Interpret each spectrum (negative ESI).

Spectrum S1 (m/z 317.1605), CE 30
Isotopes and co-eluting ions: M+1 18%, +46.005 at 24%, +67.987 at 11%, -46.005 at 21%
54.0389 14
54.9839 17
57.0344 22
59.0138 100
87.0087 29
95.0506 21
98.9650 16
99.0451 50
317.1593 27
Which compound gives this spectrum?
Ion formula C15H25O7-; adduct and structure open. RT 7.8 min.
Peaks:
57.0344 C3H5O-
59.0138 C2H3O2-
87.0087 C3H3O3-
95.0506 C6H7O-
99.0451 C5H7O2-
317.1593 C15H25O7- precursor

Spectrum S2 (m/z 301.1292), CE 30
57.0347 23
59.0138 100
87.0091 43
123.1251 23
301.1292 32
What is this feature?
Ion formula C14H21O7-; adduct and structure open. RT 7.8 min.
Peaks:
57.0347 C3H5O-
59.0138 C2H3O2-
87.0091 C3H3O3-
301.1292 C14H21O7- precursor

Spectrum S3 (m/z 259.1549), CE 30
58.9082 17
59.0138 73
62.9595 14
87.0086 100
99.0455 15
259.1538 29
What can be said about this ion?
Ion formula C13H23O5-; adduct and structure open. RT 7.8 min.
Peaks:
59.0138 C2H3O2-
87.0086 C3H3O3-
99.0455 C5H7O2-
259.1538 C13H23O5- precursor

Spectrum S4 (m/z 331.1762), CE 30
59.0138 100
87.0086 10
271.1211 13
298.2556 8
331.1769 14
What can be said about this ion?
Ion formula C16H27O7-; adduct and structure open. RT 7.8 min.
Peaks:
59.0138 C2H3O2-
87.0086 C3H3O3-
331.1769 C16H27O7- precursor

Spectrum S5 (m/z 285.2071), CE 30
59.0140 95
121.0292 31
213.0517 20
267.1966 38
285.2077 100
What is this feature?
Ion formula C16H29O4-; adduct and structure open. RT 7.8 min.
Peaks:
59.0140 C2H3O2-
121.0292 C7H5O2-
267.1966 C16H27O3- (H2O lost)
285.2077 C16H29O4- precursor

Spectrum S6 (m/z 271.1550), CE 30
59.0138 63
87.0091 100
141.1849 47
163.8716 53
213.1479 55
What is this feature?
Ion formula C14H23O5-; adduct and structure open. RT 7.8 min.
Peaks:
59.0138 C2H3O2-
87.0091 C3H3O3-

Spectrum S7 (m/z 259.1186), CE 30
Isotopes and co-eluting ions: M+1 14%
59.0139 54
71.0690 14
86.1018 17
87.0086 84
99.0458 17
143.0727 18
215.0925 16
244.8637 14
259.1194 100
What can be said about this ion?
Ion formula C12H19O6-; adduct and structure open. RT 7.8 min.
Peaks:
59.0139 C2H3O2-
87.0086 C3H3O3-
99.0458 C5H7O2-
215.0925 C10H15O5- (C2H4O lost)
259.1194 C12H19O6- precursor

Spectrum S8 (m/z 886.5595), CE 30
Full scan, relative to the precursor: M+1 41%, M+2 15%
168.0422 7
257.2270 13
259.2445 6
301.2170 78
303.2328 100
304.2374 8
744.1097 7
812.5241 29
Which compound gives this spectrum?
Fragments are those of a phosphatidylcholine. Mass fits PC 20:4_20:5, C48H78NO8P, as [M+CH3COO]-. RT 7.8 min.
Peaks:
168.0422 C4H11NO4P-
257.2270 C19H29-
301.2170 C20H29O2-
303.2328 C20H31O2-
812.5241 C47H75NO8P- (C3H6O2 lost)

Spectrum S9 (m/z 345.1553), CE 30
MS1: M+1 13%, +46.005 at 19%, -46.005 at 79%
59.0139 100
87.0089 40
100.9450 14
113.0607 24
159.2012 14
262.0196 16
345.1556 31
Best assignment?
Ion formula C16H25O8-; adduct and structure open. RT 7.8 min.
Peaks:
59.0139 C2H3O2-
87.0089 C3H3O3-
113.0607 C6H9O2-
345.1556 C16H25O8- precursor

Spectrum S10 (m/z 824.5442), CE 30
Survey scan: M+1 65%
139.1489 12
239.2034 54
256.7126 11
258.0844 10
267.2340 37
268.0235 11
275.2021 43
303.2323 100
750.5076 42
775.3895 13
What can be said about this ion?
[M+CH3COO]- of PC 17:1_18:4, C43H76NO8P (rule-based lipid annotation). Double-bond positions are not determined. RT 7.8 min.
Peaks:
139.1489 C10H19-
268.0235 C7H11NO8P-
275.2021 C18H27O2-
303.2323 C20H31O2-
750.5076 C42H73NO8P- (C3H6O2 lost)

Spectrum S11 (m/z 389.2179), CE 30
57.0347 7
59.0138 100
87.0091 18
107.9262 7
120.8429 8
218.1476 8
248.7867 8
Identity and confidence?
Ion formula C19H33O8-; adduct and structure open. RT 7.8 min.
Peaks:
57.0347 C3H5O-
59.0138 C2H3O2-
87.0091 C3H3O3-

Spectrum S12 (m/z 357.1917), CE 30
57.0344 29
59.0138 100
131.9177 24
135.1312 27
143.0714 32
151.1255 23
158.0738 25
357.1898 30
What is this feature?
Ion formula C18H29O7-; adduct and structure open. RT 7.8 min.
Peaks:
57.0344 C3H5O-
59.0138 C2H3O2-
143.0714 C7H11O3-
158.0738 C11H10O-•
357.1898 C18H29O7- precursor

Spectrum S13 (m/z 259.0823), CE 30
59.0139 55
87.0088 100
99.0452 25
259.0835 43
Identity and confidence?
Ion formula C11H15O7-; adduct and structure open. RT 7.8 min.
Peaks:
59.0139 C2H3O2-
87.0088 C3H3O3-
99.0452 C5H7O2-
259.0835 C11H15O7- precursor

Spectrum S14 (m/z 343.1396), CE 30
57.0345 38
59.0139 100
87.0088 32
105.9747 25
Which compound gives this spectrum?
Ion formula C16H23O8-; adduct and structure open. RT 7.8 min.
Peaks:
57.0345 C3H5O-
59.0139 C2H3O2-
87.0088 C3H3O3-

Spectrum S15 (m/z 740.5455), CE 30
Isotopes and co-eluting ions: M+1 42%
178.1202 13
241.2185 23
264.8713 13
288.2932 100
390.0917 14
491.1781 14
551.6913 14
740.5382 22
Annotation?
No annotation. RT 7.8 min.

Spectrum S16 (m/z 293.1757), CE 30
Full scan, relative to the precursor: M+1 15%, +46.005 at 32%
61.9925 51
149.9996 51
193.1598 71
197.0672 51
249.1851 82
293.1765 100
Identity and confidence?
Ion formula C17H25O4-; adduct and structure open. RT 7.8 min.
Peaks:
193.1598 C13H21O-
249.1851 C16H25O2- (CO2 lost)
293.1765 C17H25O4- precursor

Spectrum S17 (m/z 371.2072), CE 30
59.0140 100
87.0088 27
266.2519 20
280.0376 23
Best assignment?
Ion formula C19H31O7-; adduct and structure open. RT 7.8 min.
Peaks:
59.0140 C2H3O2-
87.0088 C3H3O3-

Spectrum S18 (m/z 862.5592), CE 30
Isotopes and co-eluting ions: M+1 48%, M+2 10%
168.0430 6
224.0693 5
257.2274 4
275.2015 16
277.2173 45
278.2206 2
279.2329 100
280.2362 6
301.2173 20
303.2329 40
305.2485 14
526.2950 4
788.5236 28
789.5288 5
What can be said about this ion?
PC 38:7, C46H78NO8P, [M+CH3COO]-; phosphatidylcholine by its class-specific fragments. RT 7.9 min.
Peaks:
168.0430 C4H11NO4P-
224.0693 C7H15NO5P-
275.2015 C18H27O2-
277.2173 C18H29O2-
279.2329 C18H31O2-
301.2173 C20H29O2-
303.2329 C20H31O2-
305.2485 C20H33O2-
788.5236 C45H75NO8P- (C3H6O2 lost)

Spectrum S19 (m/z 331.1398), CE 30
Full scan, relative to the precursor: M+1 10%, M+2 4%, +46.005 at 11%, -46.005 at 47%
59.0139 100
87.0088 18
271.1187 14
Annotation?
Ion formula C15H23O8-; adduct and structure open. RT 7.9 min.
Peaks:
59.0139 C2H3O2-
87.0088 C3H3O3-
271.1187 C13H19O6- (C2H4O2 lost)

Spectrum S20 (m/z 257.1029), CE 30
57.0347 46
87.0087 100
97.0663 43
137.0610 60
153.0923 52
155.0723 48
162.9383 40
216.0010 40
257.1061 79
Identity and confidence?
Ion formula C12H17O6-; adduct and structure open. RT 7.9 min.
Peaks:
57.0347 C3H5O-
87.0087 C3H3O3-
97.0663 C6H9O-
137.0610 C8H9O2-
153.0923 C9H13O2-
155.0723 C8H11O3-
257.1061 C12H17O6- precursor

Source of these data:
Organism or sample type: Caenorhabditis elegans
Instrument: Thermo Orbitrap ID-X Tribrid
Medium: NGM plates with OP50, 51 mM NaCl
Material: whole worms (day 1 adults)
Genotype: osm-8(dr170) mutant
Method: negative mode lipidomics, C18
Time: day 1 adult
Sample: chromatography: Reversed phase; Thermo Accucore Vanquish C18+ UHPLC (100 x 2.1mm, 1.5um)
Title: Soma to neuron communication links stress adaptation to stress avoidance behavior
